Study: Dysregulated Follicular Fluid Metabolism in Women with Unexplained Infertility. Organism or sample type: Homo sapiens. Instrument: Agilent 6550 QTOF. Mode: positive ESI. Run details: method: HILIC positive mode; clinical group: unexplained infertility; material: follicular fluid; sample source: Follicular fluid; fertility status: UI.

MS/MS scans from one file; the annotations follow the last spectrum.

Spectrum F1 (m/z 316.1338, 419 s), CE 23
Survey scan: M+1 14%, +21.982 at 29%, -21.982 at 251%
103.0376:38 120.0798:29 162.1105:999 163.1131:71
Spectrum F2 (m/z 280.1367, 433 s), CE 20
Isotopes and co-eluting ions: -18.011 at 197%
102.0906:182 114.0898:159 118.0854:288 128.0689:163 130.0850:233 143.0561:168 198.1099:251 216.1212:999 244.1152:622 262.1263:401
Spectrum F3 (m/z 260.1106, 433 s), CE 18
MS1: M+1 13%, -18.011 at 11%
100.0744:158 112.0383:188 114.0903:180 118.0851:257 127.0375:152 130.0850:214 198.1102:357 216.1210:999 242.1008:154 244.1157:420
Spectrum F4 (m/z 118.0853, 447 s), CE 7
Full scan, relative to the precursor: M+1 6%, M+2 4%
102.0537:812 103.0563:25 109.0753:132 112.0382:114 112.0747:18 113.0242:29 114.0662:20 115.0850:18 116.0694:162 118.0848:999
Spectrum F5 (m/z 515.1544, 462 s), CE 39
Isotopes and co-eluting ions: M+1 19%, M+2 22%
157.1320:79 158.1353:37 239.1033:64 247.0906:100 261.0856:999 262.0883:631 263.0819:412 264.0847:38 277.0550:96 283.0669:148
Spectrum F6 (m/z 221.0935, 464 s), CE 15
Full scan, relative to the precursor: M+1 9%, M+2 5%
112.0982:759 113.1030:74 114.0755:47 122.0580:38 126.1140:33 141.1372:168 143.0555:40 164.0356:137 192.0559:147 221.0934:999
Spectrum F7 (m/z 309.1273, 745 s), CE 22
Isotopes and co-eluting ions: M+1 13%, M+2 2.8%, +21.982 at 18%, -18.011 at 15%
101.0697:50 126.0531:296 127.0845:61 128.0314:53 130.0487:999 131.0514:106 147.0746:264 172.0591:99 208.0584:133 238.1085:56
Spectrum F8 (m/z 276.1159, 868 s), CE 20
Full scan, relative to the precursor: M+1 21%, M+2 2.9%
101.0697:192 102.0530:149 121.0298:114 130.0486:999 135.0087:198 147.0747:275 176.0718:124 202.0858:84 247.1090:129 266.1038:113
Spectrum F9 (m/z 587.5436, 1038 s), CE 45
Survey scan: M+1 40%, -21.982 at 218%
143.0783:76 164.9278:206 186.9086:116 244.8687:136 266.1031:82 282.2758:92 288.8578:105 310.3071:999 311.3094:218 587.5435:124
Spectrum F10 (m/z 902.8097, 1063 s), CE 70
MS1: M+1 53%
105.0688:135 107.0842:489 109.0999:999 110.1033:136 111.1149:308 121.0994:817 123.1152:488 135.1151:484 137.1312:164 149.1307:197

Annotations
F1 (316.1338): C12H23NNaO7+; most likely C12H23NO7 as [M+Na]+. No structure assigned. This ion alone may not settle the call.
Assigned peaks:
m/z 162.1105 C7H16NO3+
F2 (280.1367): C11H22NO7+; most likely C11H21NO7 as [M+H]+. No structure assigned.
Assigned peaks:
m/z 102.0906 C5H12NO+
m/z 114.0898 C6H12NO+
m/z 118.0854 C5H12NO2+
m/z 128.0689 C6H10NO2+
m/z 130.0850 C6H12NO2+
m/z 198.1099 C10H16NO3+ loss of CH6O4
m/z 216.1212 C10H18NO4+ loss of CH2O2 + H2O
m/z 244.1152 C11H18NO5+ loss of 2 H2O
m/z 262.1263 C11H20NO6+ loss of H2O
Ranked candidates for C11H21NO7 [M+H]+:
N-(1-Deoxy-1-fructosyl)valine, CC(C)C(NCC1(O)OC(CO)C(O)C1O)C(=O)O, p=7%
N-(1-deoxy-fructopyranos-1-yl)-valine betaine, CC(C)C(NCC1(O)OCC(O)C(O)C1O)C(=O)O, p=7%
CC(C)C(NCC(=O)C(O)C(O)C(O)CO)C(=O)O, p=7%
something else, p=79%
F3 (260.1106): Ion formula C11H18NO6+; adduct and structure open. Class: Carboxylic acids and derivatives.
Assigned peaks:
m/z 100.0744 C5H10NO+
m/z 112.0383 C5H6NO2+
m/z 114.0903 C6H12NO+
m/z 118.0851 C5H12NO2+
m/z 127.0375 C6H7O3+
m/z 130.0850 C6H12NO2+
m/z 198.1102 C10H16NO3+ loss of CH2O3
m/z 216.1210 C10H18NO4+ loss of CO2
m/z 242.1008 C11H16NO5+ loss of H2O
F4 (118.0853): Ion formula C5H12NO2+; adduct and structure open.
Assigned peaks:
m/z 102.0537 C4H8NO2+ loss of CH4
m/z 118.0848 precursor
F5 (515.1544): Ion formula C16H36KN4O8S2+; adduct and structure open. This ion alone may not settle the call.
Assigned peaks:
m/z 157.1320 C8H17N2O+
m/z 262.0883 C14H16NO2S+
F6 (221.0935): Ion formula C8H17N2O3S+; adduct and structure open. This ion alone may not settle the call.
Assigned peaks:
m/z 141.1372 C8H17N2+ loss of SO3
m/z 164.0356 C5H10NO3S+ loss of C3H7N
m/z 221.0934 precursor
F7 (309.1273): C11H21N2O8+; most likely C11H20N2O8 as [M+H]+. No structure assigned. Class: Carboxylic acids and derivatives.
Assigned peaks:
m/z 101.0697 C4H9N2O+
m/z 126.0531 C6H8NO2+
m/z 130.0487 C5H8NO3+
m/z 147.0746 C5H11N2O3+
m/z 172.0591 C7H10NO4+
m/z 208.0584 C10H10NO4+
Ranked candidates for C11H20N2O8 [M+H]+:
NC(=O)CCC(NC1OC(CO)C(O)C(O)C1O)C(=O)O, p=18%
NC(=O)CCC(NC(C=O)C(O)C(O)C(O)CO)C(=O)O (in silico), p=3%
something else, p=79%
F8 (276.1159): Ion formula C10H18N3O6+; adduct and structure open. Class: Carboxylic acids and derivatives.
Assigned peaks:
m/z 101.0697 C4H9N2O+
m/z 130.0486 C5H8NO3+
m/z 147.0747 C5H11N2O3+
F9 (587.5436): C36H72N2NaO2+; most likely C36H72N2O2 as [M+Na]+. No structure assigned. This ion alone may not settle the call.
Assigned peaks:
m/z 143.0783 C4H12N2NaO2+
m/z 282.2758 C18H36NO+
m/z 310.3071 C20H40NO+
m/z 587.5435 precursor
F10 (902.8097): Ion formula C57H108NO6+; adduct and structure open. Class: Glycerolipids.
Assigned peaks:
m/z 105.0688 C8H9+
m/z 107.0842 C8H11+
m/z 109.0999 C8H13+
m/z 121.0994 C9H13+
m/z 123.1152 C9H15+
m/z 135.1151 C10H15+
m/z 137.1312 C10H17+
m/z 149.1307 C11H17+
